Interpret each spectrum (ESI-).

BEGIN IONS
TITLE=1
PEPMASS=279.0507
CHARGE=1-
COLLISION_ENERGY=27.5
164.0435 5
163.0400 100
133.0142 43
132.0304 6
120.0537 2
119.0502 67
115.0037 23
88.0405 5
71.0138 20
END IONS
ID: The ion is C13H11O7-.
Fragment ions: 163.0400 = C9H7O3- (loss of C4H4O4); 133.0142 = C4H5O5- (loss of C9H6O2); 119.0502 = C8H7O- (loss of C5H4O6); 115.0037 = C4H3O4- (loss of C9H8O3); 71.0138 = C3H3O2-

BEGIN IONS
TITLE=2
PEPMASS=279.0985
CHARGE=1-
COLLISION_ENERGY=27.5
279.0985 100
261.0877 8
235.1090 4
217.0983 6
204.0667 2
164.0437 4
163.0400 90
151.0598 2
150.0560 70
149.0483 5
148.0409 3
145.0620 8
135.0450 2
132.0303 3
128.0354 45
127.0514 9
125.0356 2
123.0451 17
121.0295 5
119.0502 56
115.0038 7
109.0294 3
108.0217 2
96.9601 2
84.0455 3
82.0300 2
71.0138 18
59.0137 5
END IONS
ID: The ion is C13H15N2O5-. Class: Carboxylic acids and derivatives.
Fragment ions: 279.0985 = C13H15N2O5- precursor; 261.0877 = C13H13N2O4- (loss of H2O); 235.1090 = C12H15N2O3- (loss of CO2); 217.0983 = C12H13N2O2- (loss of CH2O3); 163.0400 = C9H7O3- (loss of C4H8N2O2); 150.0560 = C8H8NO2- (loss of C5H7NO3); 145.0620 = C5H9N2O3- (loss of C8H6O2); 128.0354 = C5H6NO3- (loss of C8H9NO2); 127.0514 = C5H7N2O2- (loss of C8H8O3); 123.0451 = C7H7O2- (loss of C6H8N2O3); 121.0295 = C7H5O2- (loss of C6H10N2O3); 119.0502 = C8H7O- (loss of C5H8N2O4); 115.0038 = C4H3O4- (loss of C9H12N2O); 71.0138 = C3H3O2-; 59.0137 = C2H3O2-

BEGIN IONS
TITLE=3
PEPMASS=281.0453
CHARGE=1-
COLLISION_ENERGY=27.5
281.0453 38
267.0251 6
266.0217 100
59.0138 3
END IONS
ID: C16H9O5-; most likely C16H10O5 as [M-H]-. No structure assigned.
Structure candidates for C16H10O5 [M-H]-, most likely first: 9-O-Methylcoumestrol, COc1ccc2c(c1)oc1c3ccc(O)cc3oc(=O)c21: 0.18; something else: 0.82

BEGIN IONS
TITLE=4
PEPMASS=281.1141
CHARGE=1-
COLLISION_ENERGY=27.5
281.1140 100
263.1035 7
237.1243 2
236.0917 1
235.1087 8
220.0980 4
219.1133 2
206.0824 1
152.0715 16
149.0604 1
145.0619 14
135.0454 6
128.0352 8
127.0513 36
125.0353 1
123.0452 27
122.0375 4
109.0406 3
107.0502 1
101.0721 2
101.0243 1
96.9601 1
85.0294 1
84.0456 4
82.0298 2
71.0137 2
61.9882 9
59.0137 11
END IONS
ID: The ion is C13H17N2O5-. Class: Carboxylic acids and derivatives.
Fragment ions: 281.1140 = C13H17N2O5- precursor; 263.1035 = C13H15N2O4- (loss of H2O); 237.1243 = C12H17N2O3- (loss of CO2); 235.1087 = C12H15N2O3- (loss of CH2O2); 220.0980 = C12H14NO3- (loss of CH3NO2); 219.1133 = C12H15N2O2- (loss of CH2O3); 206.0824 = C11H12NO3- (loss of C2H5NO2); 152.0715 = C8H10NO2- (loss of C5H7NO3); 145.0619 = C5H9N2O3- (loss of C8H8O2); 135.0454 = C8H7O2- (loss of C5H10N2O3); 128.0352 = C5H6NO3- (loss of C8H11NO2); 127.0513 = C5H7N2O2- (loss of C8H10O3); 123.0452 = C7H7O2- (loss of C6H10N2O3); 122.0375 = C7H6O2-•; 109.0406 = C5H5N2O- (loss of C8H12O4); 101.0721 = C4H9N2O- (loss of C9H8O4); 84.0456 = C4H6NO- (loss of C9H11NO4); 82.0298 = C4H4NO- (loss of C9H13NO4); 71.0137 = C3H3O2-; 59.0137 = C2H3O2-

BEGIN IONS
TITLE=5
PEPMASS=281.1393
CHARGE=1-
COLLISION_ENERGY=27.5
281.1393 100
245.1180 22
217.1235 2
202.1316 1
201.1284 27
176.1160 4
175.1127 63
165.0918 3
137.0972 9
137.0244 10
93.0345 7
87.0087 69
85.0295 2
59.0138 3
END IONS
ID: C15H21O5-; most likely C15H22O5 as [M-H]-. No structure assigned.
Fragment ions: 281.1393 = C15H21O5- precursor; 245.1180 = C15H17O3- (loss of 2 H2O); 201.1284 = C14H17O- (loss of CH4O4); 175.1127 = C12H15O- (loss of C3H6O4); 165.0918 = C10H13O2- (loss of C5H8O3); 137.0972 = C9H13O- (loss of C6H8O4); 137.0244 = C7H5O3- (loss of C8H16O2); 93.0345 = C6H5O- (loss of C9H16O4); 87.0087 = C3H3O3- (loss of C12H18O2); 59.0138 = C2H3O2-

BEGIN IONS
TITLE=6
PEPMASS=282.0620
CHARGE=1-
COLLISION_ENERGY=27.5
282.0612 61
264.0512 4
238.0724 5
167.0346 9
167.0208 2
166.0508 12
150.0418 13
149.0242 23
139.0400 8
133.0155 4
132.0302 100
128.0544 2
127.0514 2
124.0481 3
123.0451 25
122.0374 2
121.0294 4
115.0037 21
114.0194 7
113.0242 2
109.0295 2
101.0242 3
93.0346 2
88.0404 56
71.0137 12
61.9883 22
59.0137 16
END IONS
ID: The ion is C12H12NO7-.
Fragment ions: 282.0612 = C12H12NO7- precursor; 238.0724 = C11H12NO5- (loss of CO2); 167.0346 = C8H7O4- (loss of C4H5NO3); 166.0508 = C8H8NO3- (loss of C4H4O4); 150.0418 = C4H8NO5- (loss of C8H4O2); 149.0242 = C8H5O3- (loss of C4H7NO4); 139.0400 = C7H7O3- (loss of C5H5NO4); 132.0302 = C4H6NO4- (loss of C8H6O3); 123.0451 = C7H7O2- (loss of C5H5NO5); 121.0294 = C7H5O2- (loss of C5H7NO5); 115.0037 = C4H3O4- (loss of C8H9NO3); 114.0194 = C4H4NO3- (loss of C8H8O4); 88.0404 = C3H6NO2- (loss of C9H6O5); 71.0137 = C3H3O2-; 59.0137 = C2H3O2-

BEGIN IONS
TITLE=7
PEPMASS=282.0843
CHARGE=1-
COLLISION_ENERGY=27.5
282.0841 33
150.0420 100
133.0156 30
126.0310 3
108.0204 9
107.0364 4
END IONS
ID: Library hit: Guanosine; C10H13N5O5; [M-H]-; N=c1nc(O)c2ncn(C3OC(CO)C(O)C3O)c2[nH]1. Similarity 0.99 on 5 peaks.
Fragment ions: 282.0841 = C10H12N5O5- precursor; 150.0420 = C5H4N5O- from *n1cnc2c(O)nc(=N)[nH]c21; 126.0310 = C4H4N3O2- (loss of C6H8N2O3); 108.0204 = C4H2N3O- (loss of C6H10N2O4); 107.0364 = C4H3N4- (loss of C6H9NO5)

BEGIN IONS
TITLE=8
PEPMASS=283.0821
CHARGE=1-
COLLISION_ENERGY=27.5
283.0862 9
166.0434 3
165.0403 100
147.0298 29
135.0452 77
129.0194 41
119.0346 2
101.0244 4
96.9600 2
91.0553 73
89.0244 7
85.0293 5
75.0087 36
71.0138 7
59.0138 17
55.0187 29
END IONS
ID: The ion is C13H15O7-. Class: Organooxygen compounds.
Fragment ions: 165.0403 = C5H9O6- (loss of C8H6O); 147.0298 = C5H7O5- (loss of C8H8O2); 135.0452 = C8H7O2- (loss of C5H8O5); 129.0194 = C5H5O4- (loss of C8H10O3); 101.0244 = C4H5O3- (loss of C9H10O4); 91.0553 = C7H7- (loss of C6H8O7); 89.0244 = C3H5O3- (loss of C10H10O4); 85.0293 = C4H5O2- (loss of C9H10O5); 75.0087 = C2H3O3-; 71.0138 = C3H3O2-; 59.0138 = C2H3O2-; 55.0187 = C3H3O-

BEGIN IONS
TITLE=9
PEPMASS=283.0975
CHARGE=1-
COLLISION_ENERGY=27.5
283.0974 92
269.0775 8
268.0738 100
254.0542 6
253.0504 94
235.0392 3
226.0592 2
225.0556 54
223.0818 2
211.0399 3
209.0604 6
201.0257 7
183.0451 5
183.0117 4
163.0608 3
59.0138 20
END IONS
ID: C17H15O4-; most likely C17H16O4 as [M-H]-. No structure assigned.
Fragment ions: 283.0974 = C17H15O4- precursor; 268.0738 = C16H12O4-•; 253.0504 = C15H9O4- (loss of C2H6); 225.0556 = C14H9O3- (loss of C3H6O); 209.0604 = C14H9O2- (loss of C3H6O2); 183.0451 = C12H7O2- (loss of C5H8O2); 59.0138 = C2H3O2-
Structure candidates for C17H16O4 [M-H]-, most likely first: Isobatatasin I, COc1cc(OC)c2c(ccc3cc(O)c(OC)cc32)c1: 0.07; Batatasin I, COc1cc(OC)c2c(ccc3cc(OC)c(O)cc32)c1: 0.06; something else: 0.87

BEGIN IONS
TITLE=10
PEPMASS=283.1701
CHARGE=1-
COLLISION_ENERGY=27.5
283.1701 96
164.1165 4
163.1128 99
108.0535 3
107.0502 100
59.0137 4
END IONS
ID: C19H23O2-; most likely C19H24O2 as [M-H]-. No structure assigned.
Fragment ions: 283.1701 = C19H23O2- precursor; 163.1128 = C11H15O- (loss of C8H8O); 107.0502 = C7H7O- (loss of C12H16O)
Structure candidates for C19H24O2 [M-H]-, most likely first: Cc1ccc(O)c(Cc2cc(C)cc(C(C)(C)C)c2O)c1: 0.39; 3-butyl-2-[(2-hydroxy-5-methylphenyl)methyl]-4-methylphenol, CCCCc1c(C)ccc(O)c1Cc1cc(C)ccc1O: 0.03; something else: 0.58

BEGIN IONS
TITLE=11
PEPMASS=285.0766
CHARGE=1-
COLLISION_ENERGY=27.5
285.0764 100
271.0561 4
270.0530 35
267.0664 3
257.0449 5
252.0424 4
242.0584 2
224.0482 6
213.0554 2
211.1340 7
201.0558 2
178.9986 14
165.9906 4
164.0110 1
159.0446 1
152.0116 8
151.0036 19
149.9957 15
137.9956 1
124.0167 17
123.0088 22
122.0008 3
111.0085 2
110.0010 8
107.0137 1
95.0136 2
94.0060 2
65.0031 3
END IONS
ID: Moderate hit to 7-Hydroxy-6-methoxydihydroflavonol, COc1cc2c(cc1O)OC(c1ccccc1)C(O)C2=O; C16H14O5 as [M-H]-. The formula is firmer than the structure. The isomer COc1cc2c(cc1O)OC(c1ccccc1)C(=O)C2O fits about as well. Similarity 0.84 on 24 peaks.
Fragment ions: 285.0764 = C16H13O5- precursor; 270.0530 = C15H10O5-•; 267.0664 = C16H11O4- (loss of H2O); 252.0424 = C15H8O4-•; 224.0482 = C14H8O3-•; 213.0554 = C13H9O3- (loss of C3H4O2); 201.0558 = C12H9O3- (loss of C4H4O2); 152.0116 = C7H4O4-•; 124.0167 = C6H4O3-•; 95.0136 = C5H3O2- (loss of C11H10O3); 65.0031 = C4HO-

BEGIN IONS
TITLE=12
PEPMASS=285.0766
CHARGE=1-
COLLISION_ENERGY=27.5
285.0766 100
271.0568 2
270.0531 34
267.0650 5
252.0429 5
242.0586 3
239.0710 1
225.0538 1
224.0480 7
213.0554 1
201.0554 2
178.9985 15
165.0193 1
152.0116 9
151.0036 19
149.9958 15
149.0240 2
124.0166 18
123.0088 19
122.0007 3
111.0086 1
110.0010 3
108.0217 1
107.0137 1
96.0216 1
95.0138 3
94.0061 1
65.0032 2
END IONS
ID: C16H14O5, seen as [M-H]-. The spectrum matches 7-Hydroxy-6-methoxydihydroflavonol, COc1cc2c(cc1O)OC(c1ccccc1)C(O)C2=O (MSI level 2). Ambiguous: COc1cc2c(cc1O)OC(c1ccccc1)C(=O)C2O fits too.
Fragment ions: 285.0766 = C16H13O5- precursor; 270.0531 = C15H10O5-•; 252.0429 = C15H8O4-•; 239.0710 = C15H11O3- (loss of CH2O2); 224.0480 = C14H8O3-•; 213.0554 = C13H9O3- (loss of C3H4O2); 201.0554 = C12H9O3- (loss of C4H4O2); 165.0193 = C8H5O4- (loss of C8H8O); 152.0116 = C7H4O4-•; 124.0166 = C6H4O3-•; 95.0138 = C5H3O2- (loss of C11H10O3); 65.0032 = C4HO-

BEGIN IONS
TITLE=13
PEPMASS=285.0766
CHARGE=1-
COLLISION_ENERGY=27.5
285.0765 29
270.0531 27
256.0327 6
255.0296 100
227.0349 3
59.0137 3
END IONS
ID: C16H13O5-; most likely C16H14O5 as [M-H]-. No structure assigned.
Fragment ions: 285.0765 = C16H13O5- precursor; 270.0531 = C15H10O5-•

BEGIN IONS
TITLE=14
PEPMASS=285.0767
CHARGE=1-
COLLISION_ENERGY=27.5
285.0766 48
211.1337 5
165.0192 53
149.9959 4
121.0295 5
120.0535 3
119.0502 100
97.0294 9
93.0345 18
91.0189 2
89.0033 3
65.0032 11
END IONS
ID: [M-H]- of Sakuranetin (C16H14O5); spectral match. c1cc(C2CC(=O)c3c(O)cc(OC)cc3O2)ccc1O No standard was run, so an isomer is possible. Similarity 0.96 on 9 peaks.
Fragment ions: 285.0766 = C16H13O5- precursor; 165.0192 = C8H5O4- (loss of C8H8O); 121.0295 = C7H5O2- (loss of C9H8O3); 119.0502 = C8H7O- (loss of C8H6O4); 97.0294 = C5H5O2- (loss of C11H8O3); 93.0345 = C6H5O- from *c1ccc(O)cc1; 65.0032 = C4HO-

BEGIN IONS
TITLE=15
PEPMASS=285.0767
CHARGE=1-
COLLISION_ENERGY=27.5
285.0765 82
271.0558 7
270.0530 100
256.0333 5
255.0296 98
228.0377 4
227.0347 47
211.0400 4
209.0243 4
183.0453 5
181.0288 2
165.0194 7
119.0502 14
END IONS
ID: C16H13O5-; most likely C16H14O5 as [M-H]-. No structure assigned.
Fragment ions: 285.0765 = C16H13O5- precursor; 270.0530 = C15H10O5-•; 227.0347 = C13H7O4- (loss of C3H6O); 183.0453 = C12H7O2- (loss of C4H6O3); 165.0194 = C8H5O4- (loss of C8H8O); 119.0502 = C8H7O- (loss of C8H6O4)

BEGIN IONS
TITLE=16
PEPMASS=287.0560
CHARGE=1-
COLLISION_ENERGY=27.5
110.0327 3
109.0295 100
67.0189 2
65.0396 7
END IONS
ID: The ion is C15H11O6-.
Fragment ions: 109.0295 = C6H5O2- (loss of C9H6O4); 65.0396 = C5H5-

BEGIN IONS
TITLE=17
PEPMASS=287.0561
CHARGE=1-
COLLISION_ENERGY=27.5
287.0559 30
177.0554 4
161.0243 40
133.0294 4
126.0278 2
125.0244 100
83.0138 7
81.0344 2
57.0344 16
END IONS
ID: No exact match. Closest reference: 2-(2,6-dihydroxyphenyl)-3,5,7-trihydroxy-2,3-dihydrochromen-4-one, O=C1c2c(O)cc(O)cc2OC(c2c(O)cccc2O)C1O ([M-H]- 303.0510), shifted by -15.9949 (-O). So [M-H]- of C15H12O6. Probably one oxygen fewer (a deoxy form); the site is not known. The link is tentative. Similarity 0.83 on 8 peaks.
Fragment ions: 287.0559 = C15H11O6- precursor; 161.0243 = C9H5O3- (loss of C6H6O3); 133.0294 = C8H5O2- (loss of C7H6O4); 125.0244 = C6H5O3- (loss of C9H6O3); 83.0138 = C4H3O2-; 81.0344 = C5H5O-; 57.0344 = C3H5O-

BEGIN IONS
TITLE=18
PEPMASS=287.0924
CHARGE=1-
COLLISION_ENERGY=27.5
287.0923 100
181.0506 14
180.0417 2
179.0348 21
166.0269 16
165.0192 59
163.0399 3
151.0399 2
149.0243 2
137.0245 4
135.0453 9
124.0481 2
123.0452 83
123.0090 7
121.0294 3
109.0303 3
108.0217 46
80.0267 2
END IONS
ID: The ion is C16H15O5-.
Fragment ions: 287.0923 = C16H15O5- precursor; 181.0506 = C9H9O4- (loss of C7H6O); 179.0348 = C9H7O4- (loss of C7H8O); 166.0269 = C8H6O4-•; 165.0192 = C8H5O4- (loss of C8H10O); 137.0245 = C7H5O3- (loss of C9H10O2); 135.0453 = C8H7O2- (loss of C8H8O3); 123.0452 = C7H7O2- (loss of C9H8O3); 121.0294 = C7H5O2- (loss of C9H10O3); 108.0217 = C6H4O2-•

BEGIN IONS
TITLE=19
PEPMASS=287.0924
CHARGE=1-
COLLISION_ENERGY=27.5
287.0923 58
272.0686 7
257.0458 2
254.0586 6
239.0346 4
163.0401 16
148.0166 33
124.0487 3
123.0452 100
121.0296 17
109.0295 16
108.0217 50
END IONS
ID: The ion is C16H15O5-. Class: Stilbenes.
Fragment ions: 287.0923 = C16H15O5- precursor; 163.0401 = C9H7O3- (loss of C7H8O2); 123.0452 = C7H7O2- (loss of C9H8O3); 121.0296 = C7H5O2- (loss of C9H10O3); 109.0295 = C6H5O2- (loss of C10H10O3); 108.0217 = C6H4O2-•

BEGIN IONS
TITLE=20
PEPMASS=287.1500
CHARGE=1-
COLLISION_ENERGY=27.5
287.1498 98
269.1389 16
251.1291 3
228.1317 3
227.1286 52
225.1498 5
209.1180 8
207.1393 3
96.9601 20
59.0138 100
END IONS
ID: The ion is C14H23O6-.
Fragment ions: 287.1498 = C14H23O6- precursor; 269.1389 = C14H21O5- (loss of H2O); 227.1286 = C12H19O4- (loss of C2H4O2); 225.1498 = C13H21O3- (loss of CH2O3); 209.1180 = C12H17O3- (loss of C2H6O3); 59.0138 = C2H3O2-

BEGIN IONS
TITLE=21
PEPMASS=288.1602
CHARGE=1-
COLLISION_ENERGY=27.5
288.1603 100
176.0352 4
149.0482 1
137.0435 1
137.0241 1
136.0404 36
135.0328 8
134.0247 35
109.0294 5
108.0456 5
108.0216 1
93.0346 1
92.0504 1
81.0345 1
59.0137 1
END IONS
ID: C17H22NO3-; most likely C17H23NO3 as [M-H]-. No structure assigned.
Fragment ions: 288.1603 = C17H22NO3- precursor; 176.0352 = C9H6NO3- (loss of C8H16); 136.0404 = C7H6NO2- (loss of C10H16O); 135.0328 = C7H5NO2-•; 134.0247 = C7H4NO2- (loss of C10H18O); 109.0294 = C6H5O2- (loss of C11H17NO); 108.0456 = C6H6NO- (loss of C11H16O2)

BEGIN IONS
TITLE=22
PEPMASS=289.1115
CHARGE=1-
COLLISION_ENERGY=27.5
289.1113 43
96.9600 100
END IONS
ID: The ion is C13H21O5S-.
Fragment ions: 289.1113 = C13H21O5S- precursor; 96.9600 = HO4S- (loss of C13H20O)

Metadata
Species named by the depositors: Erythrina variegata
Instrument: Q Exactive
Title: Reference metabolome of Erythrina variegata, several tissues, redundant spectra removed
